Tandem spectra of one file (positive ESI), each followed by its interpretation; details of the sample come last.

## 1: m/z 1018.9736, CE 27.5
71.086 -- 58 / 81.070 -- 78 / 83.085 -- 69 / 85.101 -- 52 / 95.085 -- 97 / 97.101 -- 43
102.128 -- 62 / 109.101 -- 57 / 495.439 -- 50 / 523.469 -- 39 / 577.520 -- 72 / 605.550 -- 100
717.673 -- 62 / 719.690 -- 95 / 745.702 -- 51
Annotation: Composition C65H128NO6+; not identified further. Likely class: Glycerolipids.
Assigned peaks: 71.086 C5H11+; 81.070 C6H9+; 83.085 C6H11+; 85.101 C6H13+; 95.085 C7H11+; 97.101 C7H13+; 109.101 C8H13+; 495.439 C31H59O4+; 577.520 C37H69O4+; 605.550 C39H73O4+; 717.673 C47H89O4+; 719.690 C47H91O4+

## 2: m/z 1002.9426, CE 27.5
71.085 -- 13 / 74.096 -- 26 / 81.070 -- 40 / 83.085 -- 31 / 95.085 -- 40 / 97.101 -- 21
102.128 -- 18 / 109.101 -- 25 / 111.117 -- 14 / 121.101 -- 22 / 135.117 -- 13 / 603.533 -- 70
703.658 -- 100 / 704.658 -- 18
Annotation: Composition C64H124NO6+; not identified further. Likely class: Glycerolipids.
Assigned peaks: 71.085 C5H11+; 81.070 C6H9+; 83.085 C6H11+; 95.085 C7H11+; 97.101 C7H13+; 109.101 C8H13+; 111.117 C8H15+; 135.117 C10H15+; 603.533 C39H71O4+; 703.658 C46H87O4+

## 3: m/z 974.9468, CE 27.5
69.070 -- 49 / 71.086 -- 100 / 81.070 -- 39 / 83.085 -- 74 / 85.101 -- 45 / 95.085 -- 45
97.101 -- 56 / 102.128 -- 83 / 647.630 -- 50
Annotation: Composition C63H124NO5+; not identified further. Likely class: Glycerolipids.
Assigned peaks: 69.070 C5H9+; 71.086 C5H11+; 81.070 C6H9+; 83.085 C6H11+; 85.101 C6H13+; 95.085 C7H11+; 97.101 C7H13+

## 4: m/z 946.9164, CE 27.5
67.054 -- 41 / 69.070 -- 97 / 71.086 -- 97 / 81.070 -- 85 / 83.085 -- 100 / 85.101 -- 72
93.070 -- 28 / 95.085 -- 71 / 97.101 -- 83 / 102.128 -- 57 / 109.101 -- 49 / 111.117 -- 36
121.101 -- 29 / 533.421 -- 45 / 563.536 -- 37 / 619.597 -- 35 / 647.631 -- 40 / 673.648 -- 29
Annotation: Composition C61H120NO5+; not identified further. Likely class: Glycerolipids.
Assigned peaks: 67.054 C5H7+; 69.070 C5H9+; 71.086 C5H11+; 81.070 C6H9+; 83.085 C6H11+; 85.101 C6H13+; 93.070 C7H9+; 95.085 C7H11+; 97.101 C7H13+; 109.101 C8H13+; 111.117 C8H15+; 647.631 C43H83O3+; 673.648 C45H85O3+

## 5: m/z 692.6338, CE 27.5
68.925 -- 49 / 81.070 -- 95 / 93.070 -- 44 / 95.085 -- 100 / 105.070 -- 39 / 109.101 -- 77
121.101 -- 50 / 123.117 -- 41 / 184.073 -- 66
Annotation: Formula C47H78O2 ([M+NH4]+), rings plus double bonds: 9. No structure assigned.
Assigned peaks: 81.070 C6H9+; 93.070 C7H9+; 95.085 C7H11+; 105.070 C8H9+; 109.101 C8H13+

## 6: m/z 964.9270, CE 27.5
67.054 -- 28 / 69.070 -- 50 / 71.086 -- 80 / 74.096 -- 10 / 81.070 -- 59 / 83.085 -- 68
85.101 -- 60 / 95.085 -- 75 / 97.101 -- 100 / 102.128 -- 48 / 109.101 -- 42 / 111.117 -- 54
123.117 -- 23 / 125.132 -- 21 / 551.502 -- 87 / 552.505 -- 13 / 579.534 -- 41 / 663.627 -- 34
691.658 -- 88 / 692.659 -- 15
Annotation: Composition C61H122NO6+; not identified further. Likely class: Glycerolipids.
Assigned peaks: 67.054 C5H7+; 69.070 C5H9+; 71.086 C5H11+; 81.070 C6H9+; 83.085 C6H11+; 85.101 C6H13+; 95.085 C7H11+; 97.101 C7H13+; 109.101 C8H13+; 111.117 C8H15+; 125.132 C9H17+; 551.502 C35H67O4+; 579.534 C37H71O4+; 663.627 C43H83O4+; 691.658 C45H87O4+

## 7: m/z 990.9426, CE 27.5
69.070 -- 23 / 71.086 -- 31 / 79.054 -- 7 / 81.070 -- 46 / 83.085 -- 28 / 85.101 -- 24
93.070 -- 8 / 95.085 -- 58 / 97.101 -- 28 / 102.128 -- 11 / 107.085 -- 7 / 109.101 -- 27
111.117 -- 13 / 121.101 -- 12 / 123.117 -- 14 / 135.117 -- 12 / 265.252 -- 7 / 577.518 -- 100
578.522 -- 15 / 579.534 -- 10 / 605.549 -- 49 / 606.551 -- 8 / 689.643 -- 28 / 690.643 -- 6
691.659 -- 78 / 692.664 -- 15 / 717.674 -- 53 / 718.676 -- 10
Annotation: Composition C63H124NO6+; not identified further. Likely class: Glycerolipids.
Assigned peaks: 69.070 C5H9+; 71.086 C5H11+; 79.054 C6H7+; 81.070 C6H9+; 83.085 C6H11+; 85.101 C6H13+; 93.070 C7H9+; 95.085 C7H11+; 97.101 C7H13+; 107.085 C8H11+; 109.101 C8H13+; 111.117 C8H15+; 135.117 C10H15+; 265.252 C18H33O+; 577.518 C37H69O4+; 579.534 C37H71O4+; 605.549 C39H73O4+; 689.643 C45H85O4+; 691.659 C45H87O4+; 717.674 C47H89O4+

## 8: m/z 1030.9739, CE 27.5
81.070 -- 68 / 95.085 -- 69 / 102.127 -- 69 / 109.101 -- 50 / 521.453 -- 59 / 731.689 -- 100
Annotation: Composition C66H128NO6+; not identified further.
Assigned peaks: 81.070 C6H9+; 95.085 C7H11+; 109.101 C8H13+; 731.689 C48H91O4+

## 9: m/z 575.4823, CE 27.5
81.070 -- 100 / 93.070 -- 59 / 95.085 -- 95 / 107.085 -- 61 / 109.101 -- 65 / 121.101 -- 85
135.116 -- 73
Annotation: Formula C40H62O2 ([M+H]+), rings plus double bonds: 10. No structure assigned.
Assigned peaks: 81.070 C6H9+; 93.070 C7H9+; 95.085 C7H11+; 107.085 C8H11+; 109.101 C8H13+; 135.116 C10H15+

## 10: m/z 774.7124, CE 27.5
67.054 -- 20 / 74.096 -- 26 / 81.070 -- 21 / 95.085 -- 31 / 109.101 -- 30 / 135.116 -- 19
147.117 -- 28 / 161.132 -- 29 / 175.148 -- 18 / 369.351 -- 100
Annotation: Composition C53H92NO2+; not identified further.
Assigned peaks: 67.054 C5H7+; 81.070 C6H9+; 95.085 C7H11+; 109.101 C8H13+; 135.116 C10H15+; 147.117 C11H15+; 161.132 C12H17+; 175.148 C13H19+; 369.351 C27H45+

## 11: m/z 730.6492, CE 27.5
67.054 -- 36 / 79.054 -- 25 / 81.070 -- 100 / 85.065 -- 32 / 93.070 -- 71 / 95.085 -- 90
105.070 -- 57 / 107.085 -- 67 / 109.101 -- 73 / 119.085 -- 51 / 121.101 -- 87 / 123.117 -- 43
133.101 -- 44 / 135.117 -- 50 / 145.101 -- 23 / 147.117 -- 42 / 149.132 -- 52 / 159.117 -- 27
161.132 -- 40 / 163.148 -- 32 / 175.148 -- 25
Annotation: Ion C50H84NO2+, likely [M+NH4]+ of C50H80O2; structure open. Likely class: Prenol lipids.
Assigned peaks: 67.054 C5H7+; 79.054 C6H7+; 81.070 C6H9+; 85.065 C5H9O+; 93.070 C7H9+; 95.085 C7H11+; 105.070 C8H9+; 107.085 C8H11+; 109.101 C8H13+; 119.085 C9H11+; 133.101 C10H13+; 135.117 C10H15+; 145.101 C11H13+; 147.117 C11H15+; 149.132 C11H17+; 159.117 C12H15+; 161.132 C12H17+; 163.148 C12H19+; 175.148 C13H19+

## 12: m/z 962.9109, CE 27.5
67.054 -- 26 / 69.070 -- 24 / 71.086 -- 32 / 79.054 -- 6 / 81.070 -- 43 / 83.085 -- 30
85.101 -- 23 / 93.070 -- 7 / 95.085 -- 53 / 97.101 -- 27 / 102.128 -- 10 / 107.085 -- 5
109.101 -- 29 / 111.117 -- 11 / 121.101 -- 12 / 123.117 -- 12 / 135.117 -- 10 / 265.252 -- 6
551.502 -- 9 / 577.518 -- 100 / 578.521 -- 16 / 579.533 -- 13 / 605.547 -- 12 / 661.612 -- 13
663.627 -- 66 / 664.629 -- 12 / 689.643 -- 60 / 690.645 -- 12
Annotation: Composition C61H120NO6+; not identified further. Likely class: Glycerolipids.
Assigned peaks: 67.054 C5H7+; 69.070 C5H9+; 71.086 C5H11+; 79.054 C6H7+; 81.070 C6H9+; 83.085 C6H11+; 85.101 C6H13+; 93.070 C7H9+; 95.085 C7H11+; 97.101 C7H13+; 107.085 C8H11+; 109.101 C8H13+; 111.117 C8H15+; 135.117 C10H15+; 265.252 C18H33O+; 551.502 C35H67O4+; 577.518 C37H69O4+; 579.533 C37H71O4+; 661.612 C43H81O4+; 663.627 C43H83O4+; 689.643 C45H85O4+

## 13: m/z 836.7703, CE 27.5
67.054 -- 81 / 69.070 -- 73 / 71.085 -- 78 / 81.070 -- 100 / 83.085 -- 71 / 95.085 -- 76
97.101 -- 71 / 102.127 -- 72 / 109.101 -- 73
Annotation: Composition C52H102NO6+; not identified further.
Assigned peaks: 67.054 C5H7+; 69.070 C5H9+; 71.085 C5H11+; 81.070 C6H9+; 83.085 C6H11+; 95.085 C7H11+; 97.101 C7H13+; 109.101 C8H13+

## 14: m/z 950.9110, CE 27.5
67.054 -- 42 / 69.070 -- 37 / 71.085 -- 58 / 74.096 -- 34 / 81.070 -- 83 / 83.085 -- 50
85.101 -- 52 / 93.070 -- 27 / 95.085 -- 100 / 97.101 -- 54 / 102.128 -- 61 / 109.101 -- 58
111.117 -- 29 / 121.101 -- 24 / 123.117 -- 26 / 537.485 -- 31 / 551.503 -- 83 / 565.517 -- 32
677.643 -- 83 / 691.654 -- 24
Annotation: Composition C60H120NO6+; not identified further. Likely class: Glycerolipids.
Assigned peaks: 67.054 C5H7+; 69.070 C5H9+; 71.085 C5H11+; 81.070 C6H9+; 83.085 C6H11+; 85.101 C6H13+; 93.070 C7H9+; 95.085 C7H11+; 97.101 C7H13+; 109.101 C8H13+; 111.117 C8H15+; 551.503 C35H67O4+; 565.517 C36H69O4+; 677.643 C44H85O4+

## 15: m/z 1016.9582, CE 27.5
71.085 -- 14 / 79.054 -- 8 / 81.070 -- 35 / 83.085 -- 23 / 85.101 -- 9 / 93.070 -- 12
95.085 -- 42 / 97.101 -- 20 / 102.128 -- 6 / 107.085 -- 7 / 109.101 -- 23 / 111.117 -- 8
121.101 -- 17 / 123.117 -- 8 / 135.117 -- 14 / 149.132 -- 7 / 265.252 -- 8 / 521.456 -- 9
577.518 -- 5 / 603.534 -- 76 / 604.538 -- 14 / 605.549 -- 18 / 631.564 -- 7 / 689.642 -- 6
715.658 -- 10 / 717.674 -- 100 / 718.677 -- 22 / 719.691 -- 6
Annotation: Level 3: TG 62:2 | C65H122O6 | [M+NH4]+.
Assigned peaks: 71.085 C5H11+; 79.054 C6H7+; 81.070 C6H9+; 83.085 C6H11+; 85.101 C6H13+; 93.070 C7H9+; 95.085 C7H11+; 97.101 C7H13+; 102.128 C6H16N+; 107.085 C8H11+; 109.101 C8H13+; 111.117 C8H15+; 135.117 C10H15+; 149.132 C11H17+; 265.252 C18H33O+; 577.518 C37H69O4+; 603.534 C39H71O4+; 605.549 C39H73O4+; 631.564 C41H75O4+; 689.642 C45H85O4+; 715.658 C47H87O4+; 717.674 C47H89O4+; 719.691 C47H91O4+

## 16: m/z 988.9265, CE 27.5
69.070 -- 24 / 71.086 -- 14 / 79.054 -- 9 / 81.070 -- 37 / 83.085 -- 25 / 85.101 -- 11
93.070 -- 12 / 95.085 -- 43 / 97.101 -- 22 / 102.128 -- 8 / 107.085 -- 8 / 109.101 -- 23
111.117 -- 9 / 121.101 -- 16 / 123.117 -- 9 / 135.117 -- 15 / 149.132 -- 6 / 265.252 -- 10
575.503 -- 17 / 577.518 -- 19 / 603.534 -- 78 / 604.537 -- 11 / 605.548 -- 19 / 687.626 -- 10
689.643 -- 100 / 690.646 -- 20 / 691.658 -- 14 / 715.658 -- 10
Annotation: Level 3: TG 60:2 | C63H118O6 | [M+NH4]+.
Assigned peaks: 69.070 C5H9+; 71.086 C5H11+; 79.054 C6H7+; 81.070 C6H9+; 83.085 C6H11+; 85.101 C6H13+; 93.070 C7H9+; 95.085 C7H11+; 97.101 C7H13+; 102.128 C6H16N+; 107.085 C8H11+; 109.101 C8H13+; 111.117 C8H15+; 135.117 C10H15+; 149.132 C11H17+; 265.252 C18H33O+; 575.503 C37H67O4+; 577.518 C37H69O4+; 603.534 C39H71O4+; 605.548 C39H73O4+; 687.626 C45H83O4+; 689.643 C45H85O4+; 691.658 C45H87O4+; 715.658 C47H87O4+

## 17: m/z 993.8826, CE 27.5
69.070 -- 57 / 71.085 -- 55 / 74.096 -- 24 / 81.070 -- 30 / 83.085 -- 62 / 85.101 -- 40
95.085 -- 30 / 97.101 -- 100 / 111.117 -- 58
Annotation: Best ion formula, uncertain: C63H118NaO6+.
Assigned peaks: 69.070 C5H9+; 71.085 C5H11+; 81.070 C6H9+; 83.085 C6H11+; 85.101 C6H13+; 95.085 C7H11+; 97.101 C7H13+; 111.117 C8H15+

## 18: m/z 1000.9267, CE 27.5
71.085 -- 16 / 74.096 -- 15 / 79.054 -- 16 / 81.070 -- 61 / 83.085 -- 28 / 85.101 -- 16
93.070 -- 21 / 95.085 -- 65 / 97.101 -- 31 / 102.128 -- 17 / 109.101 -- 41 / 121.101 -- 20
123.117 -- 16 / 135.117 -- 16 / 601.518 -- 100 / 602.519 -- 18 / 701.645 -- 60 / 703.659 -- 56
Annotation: Composition C64H122NO6+; not identified further. Likely class: Glycerolipids.
Assigned peaks: 71.085 C5H11+; 79.054 C6H7+; 81.070 C6H9+; 83.085 C6H11+; 85.101 C6H13+; 93.070 C7H9+; 95.085 C7H11+; 97.101 C7H13+; 109.101 C8H13+; 135.117 C10H15+; 601.518 C39H69O4+; 701.645 C46H85O4+; 703.659 C46H87O4+

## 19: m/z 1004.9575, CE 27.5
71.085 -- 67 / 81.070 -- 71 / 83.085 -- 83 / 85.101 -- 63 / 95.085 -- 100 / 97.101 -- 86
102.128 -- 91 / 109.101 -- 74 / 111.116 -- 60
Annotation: Composition C64H126NO6+; not identified further.
Assigned peaks: 71.085 C5H11+; 81.070 C6H9+; 83.085 C6H11+; 85.101 C6H13+; 95.085 C7H11+; 97.101 C7H13+; 109.101 C8H13+; 111.116 C8H15+

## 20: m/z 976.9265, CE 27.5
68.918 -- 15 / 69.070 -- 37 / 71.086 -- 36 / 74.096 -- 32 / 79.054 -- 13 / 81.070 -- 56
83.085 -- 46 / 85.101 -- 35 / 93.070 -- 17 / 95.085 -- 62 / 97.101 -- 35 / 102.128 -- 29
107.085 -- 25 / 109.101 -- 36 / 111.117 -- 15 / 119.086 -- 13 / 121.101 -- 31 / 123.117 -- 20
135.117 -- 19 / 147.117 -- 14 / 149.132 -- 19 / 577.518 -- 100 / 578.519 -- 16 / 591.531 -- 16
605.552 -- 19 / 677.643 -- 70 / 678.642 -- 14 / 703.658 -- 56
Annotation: Composition C62H122NO6+; not identified further.
Assigned peaks: 69.070 C5H9+; 71.086 C5H11+; 79.054 C6H7+; 81.070 C6H9+; 83.085 C6H11+; 85.101 C6H13+; 93.070 C7H9+; 95.085 C7H11+; 97.101 C7H13+; 107.085 C8H11+; 109.101 C8H13+; 111.117 C8H15+; 119.086 C9H11+; 135.117 C10H15+; 147.117 C11H15+; 149.132 C11H17+; 577.518 C37H69O4+; 677.643 C44H85O4+; 703.658 C46H87O4+

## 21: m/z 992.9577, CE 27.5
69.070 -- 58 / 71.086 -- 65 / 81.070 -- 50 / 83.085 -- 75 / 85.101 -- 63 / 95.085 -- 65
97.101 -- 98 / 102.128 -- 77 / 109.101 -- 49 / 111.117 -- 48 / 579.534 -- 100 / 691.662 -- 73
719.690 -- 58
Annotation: The ion is best explained as C63H126NO6+.
Assigned peaks: 69.070 C5H9+; 71.086 C5H11+; 81.070 C6H9+; 83.085 C6H11+; 85.101 C6H13+; 95.085 C7H11+; 97.101 C7H13+; 102.128 C6H16N+; 109.101 C8H13+; 111.117 C8H15+; 579.534 C37H71O4+; 719.690 C47H91O4+

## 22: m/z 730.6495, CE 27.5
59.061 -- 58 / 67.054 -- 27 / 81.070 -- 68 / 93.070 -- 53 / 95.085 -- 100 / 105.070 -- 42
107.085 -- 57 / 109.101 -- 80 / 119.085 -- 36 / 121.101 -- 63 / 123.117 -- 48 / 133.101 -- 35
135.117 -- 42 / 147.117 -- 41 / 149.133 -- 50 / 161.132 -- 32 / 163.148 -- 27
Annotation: Ion C50H84NO2+, likely [M+NH4]+ of C50H80O2; structure open.
Assigned peaks: 67.054 C5H7+; 81.070 C6H9+; 93.070 C7H9+; 95.085 C7H11+; 105.070 C8H9+; 107.085 C8H11+; 109.101 C8H13+; 119.085 C9H11+; 133.101 C10H13+; 135.117 C10H15+; 147.117 C11H15+; 149.133 C11H17+; 161.132 C12H17+; 163.148 C12H19+
